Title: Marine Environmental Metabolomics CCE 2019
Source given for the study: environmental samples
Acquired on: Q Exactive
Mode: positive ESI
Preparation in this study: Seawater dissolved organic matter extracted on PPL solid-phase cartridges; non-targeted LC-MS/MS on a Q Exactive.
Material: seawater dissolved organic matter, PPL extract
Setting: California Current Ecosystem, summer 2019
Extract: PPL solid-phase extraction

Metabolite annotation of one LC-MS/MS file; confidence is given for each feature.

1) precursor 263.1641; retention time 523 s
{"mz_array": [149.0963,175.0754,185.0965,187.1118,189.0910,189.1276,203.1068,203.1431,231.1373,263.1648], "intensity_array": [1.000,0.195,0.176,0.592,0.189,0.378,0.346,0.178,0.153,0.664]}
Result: Likely formula C16H22O3 ([M+H]+, ion C16H23O3+). (p = 0.72).
Assigned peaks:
- 149.0963 C10H13O+
- 175.0754 C11H11O2+
- 185.0965 C13H13O+
- 187.1118 C13H15O+
- 189.0910 C12H13O2+
- 189.1276 C13H17O+
- 203.1068 C13H15O2+
- 203.1431 C14H19O+
- 263.1648 precursor

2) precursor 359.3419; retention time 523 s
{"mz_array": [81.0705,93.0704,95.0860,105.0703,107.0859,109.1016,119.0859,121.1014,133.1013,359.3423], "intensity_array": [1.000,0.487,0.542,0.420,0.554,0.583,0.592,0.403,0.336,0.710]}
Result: Likely formula C24H42N2 ([M+H]+, ion C24H43N2+). (p = 0.78).
Assigned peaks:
- 81.0705 C6H9+
- 93.0704 C7H9+
- 95.0860 C7H11+
- 105.0703 C8H9+
- 107.0859 C8H11+
- 109.1016 C8H13+
- 119.0859 C9H11+
- 121.1014 C9H13+
- 133.1013 C10H13+
- 359.3423 precursor

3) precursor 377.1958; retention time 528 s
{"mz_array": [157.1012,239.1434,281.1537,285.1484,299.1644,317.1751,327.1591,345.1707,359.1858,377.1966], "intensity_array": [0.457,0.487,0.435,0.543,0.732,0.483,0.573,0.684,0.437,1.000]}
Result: Composition C21H29O6+; not identified further. May be an in-source fragment. (p = 1.00).
Assigned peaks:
- 157.1012 C12H13+
- 239.1434 C17H19O+
- 281.1537 C19H21O2+
- 299.1644 C19H23O3+
- 317.1751 C19H25O4+
- 327.1591 C20H23O4+
- 345.1707 C20H25O5+
- 359.1858 C21H27O5+
- 377.1966 precursor

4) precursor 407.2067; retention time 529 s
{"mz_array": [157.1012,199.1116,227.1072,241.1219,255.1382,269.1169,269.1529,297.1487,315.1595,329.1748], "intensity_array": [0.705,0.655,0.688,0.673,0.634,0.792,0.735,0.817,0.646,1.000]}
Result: Likely formula C22H30O7 ([M+H]+, ion C22H31O7+). (p = 0.92).
Assigned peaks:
- 157.1012 C12H13+
- 199.1116 C14H15O+
- 227.1072 C15H15O2+
- 255.1382 C17H19O2+
- 297.1487 C19H21O3+
- 315.1595 C19H23O4+
- 329.1748 C20H25O4+

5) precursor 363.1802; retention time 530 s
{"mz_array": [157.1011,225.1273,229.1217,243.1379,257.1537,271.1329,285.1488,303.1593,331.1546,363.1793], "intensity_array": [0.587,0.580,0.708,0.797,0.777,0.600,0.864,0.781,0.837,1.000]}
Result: Composition C20H27O6+; not identified further. (p = 1.00).
Assigned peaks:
- 157.1011 C12H13+
- 225.1273 C16H17O+
- 243.1379 C16H19O2+
- 257.1537 C17H21O2+
- 271.1329 C17H19O3+
- 285.1488 C18H21O3+
- 303.1593 C18H23O4+
- 331.1546 C19H23O5+
- 363.1793 precursor

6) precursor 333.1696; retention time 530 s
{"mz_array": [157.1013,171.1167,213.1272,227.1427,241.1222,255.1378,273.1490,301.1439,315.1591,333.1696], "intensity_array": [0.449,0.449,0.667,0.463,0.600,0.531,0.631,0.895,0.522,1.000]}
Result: Composition C19H25O5+; not identified further. (p = 1.00).
Assigned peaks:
- 157.1013 C12H13+
- 171.1167 C13H15+
- 213.1272 C15H17O+
- 241.1222 C16H17O2+
- 255.1378 C17H19O2+
- 273.1490 C17H21O3+
- 301.1439 C18H21O4+
- 315.1591 C19H23O4+
- 333.1696 precursor

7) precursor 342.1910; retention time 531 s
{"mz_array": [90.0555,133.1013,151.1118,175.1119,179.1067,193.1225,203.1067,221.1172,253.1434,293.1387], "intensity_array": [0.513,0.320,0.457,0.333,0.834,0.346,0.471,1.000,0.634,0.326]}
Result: Composition C17H28NO6+; not identified further. (p = 0.97).
Assigned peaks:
- 90.0555 C3H8NO2+
- 133.1013 C10H13+
- 151.1118 C10H15O+
- 175.1119 C12H15O+
- 179.1067 C11H15O2+
- 193.1225 C12H17O2+
- 221.1172 C13H17O3+
- 253.1434 C14H21O4+
- 293.1387 C16H21O5+

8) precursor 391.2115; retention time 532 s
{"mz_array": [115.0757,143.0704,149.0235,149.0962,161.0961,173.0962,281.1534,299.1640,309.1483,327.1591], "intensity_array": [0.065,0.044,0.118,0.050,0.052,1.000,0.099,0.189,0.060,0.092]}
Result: Likely formula C22H30O6 ([M+H]+, ion C22H31O6+). (p = 0.96).
Assigned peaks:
- 115.0757 C6H11O2+
- 143.0704 C7H11O3+
- 149.0235 C8H5O3+
- 149.0962 C10H13O+
- 161.0961 C11H13O+
- 173.0962 C12H13O+
- 327.1591 C20H23O4+

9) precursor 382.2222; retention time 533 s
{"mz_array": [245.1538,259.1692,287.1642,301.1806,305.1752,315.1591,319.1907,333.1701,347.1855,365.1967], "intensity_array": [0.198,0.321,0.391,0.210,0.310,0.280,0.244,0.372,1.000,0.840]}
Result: Likely formula C20H28O6 ([M+NH4]+, ion C20H32NO6+). (p = 0.97).
Assigned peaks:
- 245.1538 C16H21O2+
- 259.1692 C17H23O2+
- 287.1642 C18H23O3+
- 301.1806 C19H25O3+
- 305.1752 C18H25O4+
- 315.1591 C19H23O4+
- 319.1907 C19H27O4+
- 333.1701 C19H25O5+
- 347.1855 C20H27O5+
- 365.1967 C20H29O6+

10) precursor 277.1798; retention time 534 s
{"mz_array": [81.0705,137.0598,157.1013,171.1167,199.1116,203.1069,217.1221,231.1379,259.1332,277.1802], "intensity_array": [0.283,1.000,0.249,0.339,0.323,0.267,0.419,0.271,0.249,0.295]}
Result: Composition C17H25O3+; not identified further. (p = 1.00).
Assigned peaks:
- 81.0705 C6H9+
- 137.0598 C8H9O2+
- 157.1013 C12H13+
- 171.1167 C13H15+
- 199.1116 C14H15O+
- 203.1069 C13H15O2+
- 217.1221 C14H17O2+
- 231.1379 C15H19O2+
- 277.1802 precursor

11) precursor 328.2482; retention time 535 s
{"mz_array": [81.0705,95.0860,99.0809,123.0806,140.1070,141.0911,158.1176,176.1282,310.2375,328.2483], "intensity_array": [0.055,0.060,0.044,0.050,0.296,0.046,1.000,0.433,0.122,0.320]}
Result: C18H33NO4, [M+H]+: CC(C)CC1NC(=O)CCCCCCCC(C)OC(=O)CC1O or an isomer (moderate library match).
Assigned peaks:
- 123.0806 C8H11O+
- 140.1070 C8H14NO+
- 158.1176 C8H16NO2+
- 176.1282 C8H18NO3+
- 328.2483 precursor

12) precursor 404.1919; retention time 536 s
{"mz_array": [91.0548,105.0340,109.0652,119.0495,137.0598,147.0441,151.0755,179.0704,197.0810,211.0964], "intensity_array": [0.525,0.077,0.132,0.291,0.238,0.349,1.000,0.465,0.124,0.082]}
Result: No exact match. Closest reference: a known compound, COc1c(CCC(=O)O)cccc1OC1OC(CO)C(O)C(O)C1O ([M+NH4]+ 376.1602), shifted by +28.0313 (+C2H4). That gives C18H26O9 ([M+NH4]+). The formula is firmer than the structure.
Assigned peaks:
- 91.0548 C7H7+
- 109.0652 C7H9O+
- 119.0495 C8H7O+
- 137.0598 C8H9O2+
- 151.0755 C9H11O2+
- 179.0704 C10H11O3+
- 197.0810 C10H13O4+

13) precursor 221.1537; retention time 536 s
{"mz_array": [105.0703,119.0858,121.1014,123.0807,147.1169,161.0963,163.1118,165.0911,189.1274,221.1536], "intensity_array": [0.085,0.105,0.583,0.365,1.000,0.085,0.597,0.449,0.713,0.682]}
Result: Composition C14H21O2+; not identified further. (p = 1.00).
Assigned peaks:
- 105.0703 C8H9+
- 119.0858 C9H11+
- 121.1014 C9H13+
- 123.0807 C8H11O+
- 147.1169 C11H15+
- 161.0963 C11H13O+
- 163.1118 C11H15O+
- 165.0911 C10H13O2+
- 189.1274 C13H17O+
- 221.1536 precursor

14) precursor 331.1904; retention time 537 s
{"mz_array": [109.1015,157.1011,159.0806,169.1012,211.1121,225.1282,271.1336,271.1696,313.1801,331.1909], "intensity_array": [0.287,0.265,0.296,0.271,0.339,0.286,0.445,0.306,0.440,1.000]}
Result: Composition C20H27O4+; not identified further. (p = 1.00).
Assigned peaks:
- 109.1015 C8H13+
- 157.1011 C12H13+
- 159.0806 C11H11O+
- 169.1012 C13H13+
- 211.1121 C15H15O+
- 225.1282 C16H17O+
- 271.1336 C17H19O3+
- 271.1696 C18H23O2+
- 313.1801 C20H25O3+
- 331.1909 precursor

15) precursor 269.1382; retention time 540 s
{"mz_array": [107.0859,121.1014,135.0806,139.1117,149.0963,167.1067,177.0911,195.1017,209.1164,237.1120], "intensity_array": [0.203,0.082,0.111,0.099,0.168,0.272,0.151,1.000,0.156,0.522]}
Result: Likely formula C14H20O5 ([M+H]+, ion C14H21O5+). (p = 0.97).
Assigned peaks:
- 107.0859 C8H11+
- 121.1014 C9H13+
- 135.0806 C9H11O+
- 139.1117 C9H15O+
- 149.0963 C10H13O+
- 167.1067 C10H15O2+
- 177.0911 C11H13O2+
- 195.1017 C11H15O3+
- 237.1120 C13H17O4+

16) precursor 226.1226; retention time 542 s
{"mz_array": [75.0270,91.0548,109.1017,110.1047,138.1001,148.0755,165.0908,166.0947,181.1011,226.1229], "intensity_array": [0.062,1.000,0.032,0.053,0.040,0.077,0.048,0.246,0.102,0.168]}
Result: Composition C15H16NO+; not identified further. (p = 0.99).
Assigned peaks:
- 91.0548 C7H7+
- 148.0755 C9H10NO+
- 181.1011 C14H13+
- 226.1229 precursor

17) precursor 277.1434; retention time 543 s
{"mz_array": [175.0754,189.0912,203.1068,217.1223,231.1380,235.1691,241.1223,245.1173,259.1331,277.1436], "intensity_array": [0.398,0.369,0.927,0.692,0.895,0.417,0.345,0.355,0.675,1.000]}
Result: Composition C16H21O4+; not identified further. (p = 1.00).
Assigned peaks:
- 175.0754 C11H11O2+
- 189.0912 C12H13O2+
- 203.1068 C13H15O2+
- 217.1223 C14H17O2+
- 231.1380 C15H19O2+
- 241.1223 C16H17O2+
- 245.1173 C15H17O3+
- 259.1331 C16H19O3+
- 277.1436 precursor

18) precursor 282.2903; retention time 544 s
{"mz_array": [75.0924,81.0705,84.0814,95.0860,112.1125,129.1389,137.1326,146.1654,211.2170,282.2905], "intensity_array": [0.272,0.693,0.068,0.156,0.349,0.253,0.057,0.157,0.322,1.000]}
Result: Likely formula C17H35N3 ([M+H]+, ion C17H36N3+). (p = 0.98).
Assigned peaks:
- 75.0924 C3H11N2+
- 81.0705 C6H9+
- 84.0814 C5H10N+
- 95.0860 C7H11+
- 112.1125 C7H14N+
- 129.1389 C7H17N2+
- 137.1326 C10H17+
- 146.1654 C7H20N3+
- 211.2170 C13H27N2+
- 282.2905 precursor
Ranked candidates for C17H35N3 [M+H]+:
- CC(C)=CCCC(C)=CCNCCCNCCCCN (in silico) (8%)
- CC(C)=CCCC(C)=CCNCCCCNCCCN (in silico) (6%)
- none of these (86%)

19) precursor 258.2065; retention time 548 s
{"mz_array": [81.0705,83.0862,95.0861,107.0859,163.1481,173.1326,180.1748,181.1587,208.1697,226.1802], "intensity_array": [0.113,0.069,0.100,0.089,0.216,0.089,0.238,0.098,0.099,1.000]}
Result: Composition C14H28NO3+; not identified further. (p = 1.00).
Assigned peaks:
- 81.0705 C6H9+
- 83.0862 C6H11+
- 95.0861 C7H11+
- 107.0859 C8H11+
- 163.1481 C12H19+
- 173.1326 C13H17+
- 180.1748 C12H22N+
- 181.1587 C12H21O+
- 208.1697 C13H22NO+
- 226.1802 C13H24NO2+

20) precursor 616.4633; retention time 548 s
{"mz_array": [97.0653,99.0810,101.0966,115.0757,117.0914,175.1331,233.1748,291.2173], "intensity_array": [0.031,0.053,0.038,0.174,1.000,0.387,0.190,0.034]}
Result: PPG (10), CC(O)COC(C)COC(C)COC(C)COC(C)COC(C)COC(C)COC(C)COC(C)COC(C)CO or a close isomer (C30H62O11, [M+NH4]+). (p = 0.93).
Assigned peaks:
- 99.0810 C6H11O+
- 115.0757 C6H11O2+
- 117.0914 C6H13O2+
- 175.1331 C9H19O3+
- 233.1748 C12H25O4+
Ranked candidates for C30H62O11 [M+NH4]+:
- PPG (10), CC(O)COC(C)COC(C)COC(C)COC(C)COC(C)COC(C)COC(C)COC(C)COC(C)CO (47%)
- CC(O)COC(C)COC(C)COC(C)COC(C)COCC(C)OCC(C)OCC(C)OCC(C)OCC(C)O (10%)
- none of these (43%)

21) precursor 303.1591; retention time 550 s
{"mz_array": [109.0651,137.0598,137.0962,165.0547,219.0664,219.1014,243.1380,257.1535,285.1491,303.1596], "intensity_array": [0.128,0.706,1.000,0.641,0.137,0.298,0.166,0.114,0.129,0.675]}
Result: Composition C18H23O4+; not identified further. (p = 1.00).
Assigned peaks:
- 109.0651 C7H9O+
- 137.0598 C8H9O2+
- 137.0962 C9H13O+
- 165.0547 C9H9O3+
- 219.0664 C12H11O4+
- 219.1014 C13H15O3+
- 243.1380 C16H19O2+
- 257.1535 C17H21O2+
- 285.1491 C18H21O3+
- 303.1596 precursor

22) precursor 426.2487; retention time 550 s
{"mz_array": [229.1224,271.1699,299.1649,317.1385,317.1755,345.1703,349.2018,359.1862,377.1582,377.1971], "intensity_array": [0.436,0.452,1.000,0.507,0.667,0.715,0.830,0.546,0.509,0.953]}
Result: Likely formula C22H32O7 ([M+NH4]+, ion C22H36NO7+). (p = 0.97).
Assigned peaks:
- 229.1224 C15H17O2+
- 299.1649 C19H23O3+
- 317.1755 C19H25O4+
- 345.1703 C20H25O5+
- 349.2018 C20H29O5+
- 359.1862 C21H27O5+
- 377.1971 C21H29O6+

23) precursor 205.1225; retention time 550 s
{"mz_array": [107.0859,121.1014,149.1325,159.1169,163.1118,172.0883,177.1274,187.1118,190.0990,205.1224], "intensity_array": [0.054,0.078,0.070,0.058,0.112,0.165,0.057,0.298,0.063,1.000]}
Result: Composition C13H17O2+; not identified further. (p = 0.99).
Assigned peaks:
- 107.0859 C8H11+
- 121.1014 C9H13+
- 149.1325 C11H17+
- 159.1169 C12H15+
- 163.1118 C11H15O+
- 172.0883 C12H12O+•
- 177.1274 C12H17O+
- 187.1118 C13H15O+
- 190.0990 C12H14O2+•
- 205.1224 precursor

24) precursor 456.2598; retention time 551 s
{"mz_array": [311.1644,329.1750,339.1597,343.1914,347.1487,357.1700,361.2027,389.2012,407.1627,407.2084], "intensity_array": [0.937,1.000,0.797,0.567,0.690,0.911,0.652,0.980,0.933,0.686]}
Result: Likely formula C23H34O8 ([M+NH4]+, ion C23H38NO8+). (p = 0.99).
Assigned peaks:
- 311.1644 C20H23O3+
- 329.1750 C20H25O4+
- 339.1597 C21H23O4+
- 343.1914 C21H27O4+
- 357.1700 C21H25O5+
- 361.2027 C21H29O5+
- 407.2084 C22H31O7+

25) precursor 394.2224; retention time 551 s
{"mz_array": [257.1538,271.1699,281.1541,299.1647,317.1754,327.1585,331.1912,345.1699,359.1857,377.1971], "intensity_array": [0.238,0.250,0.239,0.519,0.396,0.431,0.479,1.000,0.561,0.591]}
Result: Likely formula C21H28O6 ([M+NH4]+, ion C21H32NO6+). (p = 0.98).
Assigned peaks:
- 257.1538 C17H21O2+
- 271.1699 C18H23O2+
- 281.1541 C19H21O2+
- 299.1647 C19H23O3+
- 317.1754 C19H25O4+
- 331.1912 C20H27O4+
- 345.1699 C20H25O5+
- 359.1857 C21H27O5+
- 377.1971 C21H29O6+

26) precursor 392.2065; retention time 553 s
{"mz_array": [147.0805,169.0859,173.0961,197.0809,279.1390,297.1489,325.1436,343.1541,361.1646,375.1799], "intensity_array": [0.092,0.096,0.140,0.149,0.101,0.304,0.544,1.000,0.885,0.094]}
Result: Likely formula C21H26O6 ([M+NH4]+, ion C21H30NO6+). (p = 0.99).
Assigned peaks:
- 147.0805 C10H11O+
- 169.0859 C9H13O3+
- 173.0961 C12H13O+
- 197.0809 C10H13O4+
- 279.1390 C19H19O2+
- 297.1489 C19H21O3+
- 325.1436 C20H21O4+
- 343.1541 C20H23O5+
- 361.1646 C20H25O6+

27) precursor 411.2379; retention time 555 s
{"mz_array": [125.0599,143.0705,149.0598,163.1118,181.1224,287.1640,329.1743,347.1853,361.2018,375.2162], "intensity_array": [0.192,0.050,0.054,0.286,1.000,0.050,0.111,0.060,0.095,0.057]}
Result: Likely formula C22H34O7 ([M+H]+, ion C22H35O7+). (p = 0.91).
Assigned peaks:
- 125.0599 C7H9O2+
- 143.0705 C7H11O3+
- 149.0598 C9H9O2+
- 163.1118 C11H15O+
- 181.1224 C11H17O2+
- 347.1853 C20H27O5+
- 361.2018 C21H29O5+

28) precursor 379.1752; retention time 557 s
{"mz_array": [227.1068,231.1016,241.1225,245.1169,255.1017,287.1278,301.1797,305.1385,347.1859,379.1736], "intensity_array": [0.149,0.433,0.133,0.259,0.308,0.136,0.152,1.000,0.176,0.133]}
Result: Likely formula C20H26O7 ([M+H]+, ion C20H27O7+). (p = 0.91).
Assigned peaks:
- 227.1068 C15H15O2+
- 231.1016 C14H15O3+
- 241.1225 C16H17O2+
- 287.1278 C17H19O4+
- 301.1797 C19H25O3+
- 305.1385 C17H21O5+
- 379.1736 precursor
Ranked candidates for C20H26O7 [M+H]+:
- COC(=O)CC1OC(=O)C=C2C3(C)CCCC(C)(C(C)=O)C3C(O)C3OC213 (18%)
- none of these (82%)

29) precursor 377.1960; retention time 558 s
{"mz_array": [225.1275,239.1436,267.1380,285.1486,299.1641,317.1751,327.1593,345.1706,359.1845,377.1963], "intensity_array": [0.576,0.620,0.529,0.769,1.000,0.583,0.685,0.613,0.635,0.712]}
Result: Composition C21H29O6+; not identified further. (p = 1.00).
Assigned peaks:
- 225.1275 C16H17O+
- 239.1436 C17H19O+
- 267.1380 C18H19O2+
- 285.1486 C18H21O3+
- 299.1641 C19H23O3+
- 317.1751 C19H25O4+
- 327.1593 C20H23O4+
- 345.1706 C20H25O5+
- 377.1963 precursor

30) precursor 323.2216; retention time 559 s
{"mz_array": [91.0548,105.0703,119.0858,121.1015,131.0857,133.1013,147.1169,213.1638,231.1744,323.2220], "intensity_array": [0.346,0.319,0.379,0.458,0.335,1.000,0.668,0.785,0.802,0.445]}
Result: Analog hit: Dehydroepiandrosterone | CC12CCC3C(CC=C4CC(O)CCC43C)C1CCC2=O | [M+H]+ | delta +34.0055 | +H2O2. Ion C19H31O4+, neutral C19H30O4. The link is tentative.
Assigned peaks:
- 91.0548 C7H7+
- 105.0703 C8H9+
- 119.0858 C9H11+
- 121.1015 C9H13+
- 131.0857 C10H11+
- 133.1013 C10H13+
- 147.1169 C11H15+
- 213.1638 C16H21+
- 231.1744 C16H23O+
- 323.2220 precursor

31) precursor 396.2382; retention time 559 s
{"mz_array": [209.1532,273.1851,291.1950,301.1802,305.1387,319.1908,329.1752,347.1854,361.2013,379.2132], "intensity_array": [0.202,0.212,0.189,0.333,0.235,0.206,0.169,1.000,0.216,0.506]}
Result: Likely formula C21H30O6 ([M+NH4]+, ion C21H34NO6+). (p = 0.97).
Assigned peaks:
- 273.1851 C18H25O2+
- 301.1802 C19H25O3+
- 319.1908 C19H27O4+
- 329.1752 C20H25O4+
- 347.1854 C20H27O5+
- 361.2013 C21H29O5+
- 379.2132 C21H31O6+

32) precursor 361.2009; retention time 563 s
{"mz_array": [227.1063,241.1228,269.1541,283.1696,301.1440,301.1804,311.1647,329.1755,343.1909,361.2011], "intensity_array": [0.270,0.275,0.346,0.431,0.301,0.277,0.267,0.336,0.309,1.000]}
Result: Composition C21H29O5+; not identified further. (p = 1.00).
Assigned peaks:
- 241.1228 C16H17O2+
- 269.1541 C18H21O2+
- 283.1696 C19H23O2+
- 301.1440 C18H21O4+
- 301.1804 C19H25O3+
- 311.1647 C20H23O3+
- 329.1755 C20H25O4+
- 343.1909 C21H27O4+
- 361.2011 precursor

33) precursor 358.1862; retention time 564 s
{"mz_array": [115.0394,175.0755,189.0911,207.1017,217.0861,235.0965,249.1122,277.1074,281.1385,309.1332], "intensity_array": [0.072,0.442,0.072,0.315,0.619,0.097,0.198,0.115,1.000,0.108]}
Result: Likely formula C17H24O7 ([M+NH4]+, ion C17H28NO7+). (p = 0.99).
Assigned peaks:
- 115.0394 C5H7O3+
- 175.0755 C11H11O2+
- 189.0911 C12H13O2+
- 207.1017 C12H15O3+
- 249.1122 C14H17O4+
- 277.1074 C15H17O5+
- 281.1385 C15H21O5+
- 309.1332 C16H21O6+

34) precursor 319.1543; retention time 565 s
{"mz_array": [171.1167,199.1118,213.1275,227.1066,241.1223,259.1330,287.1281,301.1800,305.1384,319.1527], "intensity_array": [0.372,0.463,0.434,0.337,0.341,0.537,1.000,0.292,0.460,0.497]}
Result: Composition C18H23O5+; not identified further. (p = 1.00).
Assigned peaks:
- 171.1167 C13H15+
- 199.1118 C14H15O+
- 213.1275 C15H17O+
- 227.1066 C15H15O2+
- 241.1223 C16H17O2+
- 259.1330 C16H19O3+
- 287.1281 C17H19O4+
- 305.1384 C17H21O5+
- 319.1527 precursor

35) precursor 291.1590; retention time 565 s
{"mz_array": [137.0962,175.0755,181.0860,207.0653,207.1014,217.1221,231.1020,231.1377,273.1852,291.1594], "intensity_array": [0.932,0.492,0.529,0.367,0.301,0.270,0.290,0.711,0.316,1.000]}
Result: Composition C17H23O4+; not identified further. (p = 1.00).
Assigned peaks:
- 137.0962 C9H13O+
- 175.0755 C11H11O2+
- 181.0860 C10H13O3+
- 207.0653 C11H11O4+
- 207.1014 C12H15O3+
- 217.1221 C14H17O2+
- 231.1020 C14H15O3+
- 291.1594 precursor

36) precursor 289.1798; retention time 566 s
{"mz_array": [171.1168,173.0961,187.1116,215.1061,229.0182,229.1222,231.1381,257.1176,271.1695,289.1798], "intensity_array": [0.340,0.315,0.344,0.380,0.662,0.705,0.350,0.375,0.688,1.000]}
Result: Composition C18H25O3+; not identified further. (p = 0.97).
Assigned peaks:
- 171.1168 C13H15+
- 173.0961 C12H13O+
- 187.1116 C13H15O+
- 229.1222 C15H17O2+
- 231.1381 C15H19O2+
- 271.1695 C18H23O2+
- 289.1798 precursor

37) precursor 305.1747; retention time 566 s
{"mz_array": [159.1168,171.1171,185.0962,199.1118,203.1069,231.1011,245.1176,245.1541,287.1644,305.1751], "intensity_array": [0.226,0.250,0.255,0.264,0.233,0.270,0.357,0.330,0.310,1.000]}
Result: Composition C18H25O4+; not identified further. (p = 1.00).
Assigned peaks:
- 159.1168 C12H15+
- 171.1171 C13H15+
- 185.0962 C13H13O+
- 199.1118 C14H15O+
- 203.1069 C13H15O2+
- 245.1176 C15H17O3+
- 245.1541 C16H21O2+
- 287.1644 C18H23O3+
- 305.1751 precursor

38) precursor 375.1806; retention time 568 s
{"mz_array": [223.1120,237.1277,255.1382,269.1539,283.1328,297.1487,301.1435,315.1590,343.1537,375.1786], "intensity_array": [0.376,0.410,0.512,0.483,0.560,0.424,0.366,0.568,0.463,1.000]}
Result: No confident match or formula.
